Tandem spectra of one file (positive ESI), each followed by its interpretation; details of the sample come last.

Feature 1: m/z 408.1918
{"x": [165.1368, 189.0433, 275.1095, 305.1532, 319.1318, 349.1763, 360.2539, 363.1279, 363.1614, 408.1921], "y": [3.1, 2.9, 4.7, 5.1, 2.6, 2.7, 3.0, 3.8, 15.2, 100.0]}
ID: Formula C20H26FN3O5 ([M+H]+), rings plus double bonds: 9. No structure assigned. Observed at 2.6 min.
Peak assignments: 275.1095 C19H14FN+•; 305.1532 C18H22FO3+; 349.1763 C18H25N2O5+; 408.1921 C20H27FN3O5+ precursor

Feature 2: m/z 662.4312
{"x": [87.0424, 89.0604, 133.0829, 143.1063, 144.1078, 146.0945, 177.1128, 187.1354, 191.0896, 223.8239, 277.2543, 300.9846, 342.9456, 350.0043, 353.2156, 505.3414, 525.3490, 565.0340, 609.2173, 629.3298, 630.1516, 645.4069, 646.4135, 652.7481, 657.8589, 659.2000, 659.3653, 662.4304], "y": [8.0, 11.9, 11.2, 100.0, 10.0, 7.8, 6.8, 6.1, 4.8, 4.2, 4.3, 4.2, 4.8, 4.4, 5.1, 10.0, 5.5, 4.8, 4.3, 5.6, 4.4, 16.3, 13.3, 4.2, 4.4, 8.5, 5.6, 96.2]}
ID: The ion is C30H64NO14+. Observed at 4.5 min.
Peak assignments: 89.0604 C4H9O2+; 143.1063 C8H15O2+; 353.2156 C16H33O8+; 645.4069 C30H61O14+; 662.4304 C30H64NO14+ precursor

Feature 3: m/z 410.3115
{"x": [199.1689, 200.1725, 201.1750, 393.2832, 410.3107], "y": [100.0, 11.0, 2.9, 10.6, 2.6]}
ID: Ion C20H44NO7+, likely [M+NH4]+ of C20H40O7; structure open. Likely class: Fatty Acyls. Observed at 5.7 min.
Peak assignments: 199.1689 C12H23O2+; 393.2832 C20H41O7+; 410.3107 C20H44NO7+ precursor
Structure candidates for C20H40O7 [M+NH4]+, most likely first: CCCCCCCCCC(=O)OCCOCCOCCOCCOCCO, p=0.41; none of these, p=0.59

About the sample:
Source: Homo sapiens
Mass spectrometer: maXis
Study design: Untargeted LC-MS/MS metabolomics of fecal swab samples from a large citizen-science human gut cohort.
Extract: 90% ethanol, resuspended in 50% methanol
Clinical group: unhealthy (not otherwise specified)
Material: feces
Dataset: AmericanGut3K dataset
MassIVE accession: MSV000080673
